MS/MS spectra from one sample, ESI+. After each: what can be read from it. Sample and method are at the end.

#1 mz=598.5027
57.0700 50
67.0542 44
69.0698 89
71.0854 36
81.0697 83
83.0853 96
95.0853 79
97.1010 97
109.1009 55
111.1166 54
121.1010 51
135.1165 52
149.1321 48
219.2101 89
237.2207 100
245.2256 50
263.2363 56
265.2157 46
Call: Ion formula probably C35H68NO6+. (p = 0.59). Eluted at 573 s.
Peak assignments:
- 57.0700 = C4H9+
- 67.0542 = C5H7+
- 69.0698 = C5H9+
- 71.0854 = C5H11+
- 81.0697 = C6H9+
- 83.0853 = C6H11+
- 95.0853 = C7H11+
- 97.1010 = C7H13+
- 109.1009 = C8H13+
- 111.1166 = C8H15+
- 135.1165 = C10H15+
- 149.1321 = C11H17+
- 219.2101 = C16H27+
- 237.2207 = C16H29O+
- 245.2256 = C18H29+
- 263.2363 = C18H31O+
- 265.2157 = C17H29O2+

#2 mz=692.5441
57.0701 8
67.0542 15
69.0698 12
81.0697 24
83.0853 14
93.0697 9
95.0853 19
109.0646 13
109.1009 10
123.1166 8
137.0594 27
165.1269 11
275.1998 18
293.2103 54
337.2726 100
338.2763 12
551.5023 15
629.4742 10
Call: Ion formula probably C41H74NO7+. (p = 0.59). Eluted at 571 s.
Peak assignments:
- 57.0701 = C4H9+
- 67.0542 = C5H7+
- 69.0698 = C5H9+
- 81.0697 = C6H9+
- 83.0853 = C6H11+
- 93.0697 = C7H9+
- 95.0853 = C7H11+
- 109.0646 = C7H9O+
- 109.1009 = C8H13+
- 123.1166 = C9H15+
- 137.0594 = C8H9O2+
- 165.1269 = C11H17O+
- 275.1998 = C18H27O2+
- 293.2103 = C18H29O3+
- 337.2726 = C21H37O3+
- 551.5023 = C35H67O4+ loss of C6H7NO3
- 629.4742 = C39H65O6+ loss of C2H9NO

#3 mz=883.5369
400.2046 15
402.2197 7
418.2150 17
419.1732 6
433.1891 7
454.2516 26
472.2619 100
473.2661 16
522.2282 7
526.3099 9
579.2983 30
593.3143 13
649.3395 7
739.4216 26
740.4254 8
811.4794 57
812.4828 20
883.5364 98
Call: No annotation. Eluted at 595 s.

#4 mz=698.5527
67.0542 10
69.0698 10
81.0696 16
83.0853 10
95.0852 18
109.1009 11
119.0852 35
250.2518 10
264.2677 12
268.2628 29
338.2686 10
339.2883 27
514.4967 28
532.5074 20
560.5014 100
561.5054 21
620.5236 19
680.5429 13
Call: Likely formula C40H75NO8 ([M+H]+, ion C40H76NO8+). (p = 0.97). Eluted at 590 s.
Peak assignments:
- 67.0542 = C5H7+
- 69.0698 = C5H9+
- 81.0696 = C6H9+
- 83.0853 = C6H11+
- 95.0852 = C7H11+
- 109.1009 = C8H13+
- 119.0852 = C9H11+
- 250.2518 = C17H32N+
- 264.2677 = C18H34N+
- 268.2628 = C17H34NO+
- 338.2686 = C20H36NO3+
- 339.2883 = C21H39O3+
- 514.4967 = C35H64NO+ loss of C5H12O7
- 532.5074 = C35H66NO2+ loss of C5H10O6
- 560.5014 = C36H66NO3+ loss of C4H10O5
- 620.5236 = C38H70NO5+ loss of C2H6O3
- 680.5429 = C40H74NO7+ loss of H2O

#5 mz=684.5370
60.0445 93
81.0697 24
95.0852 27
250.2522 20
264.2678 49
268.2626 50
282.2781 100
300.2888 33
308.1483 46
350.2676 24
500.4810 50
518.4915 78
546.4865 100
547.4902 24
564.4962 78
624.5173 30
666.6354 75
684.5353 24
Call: Lipid: HexCer 33:2;O2 (C39H73NO8, [M+H]+). Eluted at 582 s.
Peak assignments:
- 60.0445 = C2H6NO+
- 81.0697 = C6H9+
- 95.0852 = C7H11+
- 250.2522 = C17H32N+
- 264.2678 = C18H34N+
- 268.2626 = C17H34NO+
- 282.2781 = C18H36NO+
- 300.2888 = C18H38NO2+
- 308.1483 = C16H22NO5+
- 350.2676 = C21H36NO3+
- 500.4810 = C34H62NO+ loss of C5H12O7
- 518.4915 = C34H64NO2+ loss of C5H10O6
- 546.4865 = C35H64NO3+ loss of C4H10O5
- 564.4962 = C35H66NO4+ loss of C4H8O4
- 624.5173 = C37H70NO6+ loss of C2H4O2
- 684.5353 = precursor

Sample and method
Organism: Alternaria
Instrument: Q Exactive
Study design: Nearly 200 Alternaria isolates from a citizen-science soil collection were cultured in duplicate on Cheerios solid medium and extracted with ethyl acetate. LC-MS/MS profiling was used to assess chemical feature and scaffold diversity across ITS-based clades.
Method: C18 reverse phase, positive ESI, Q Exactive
Extract: ethyl acetate
Material: fungal culture extract
Time: 3 weeks
Project: Chemical and Genetic Fungal Diversity
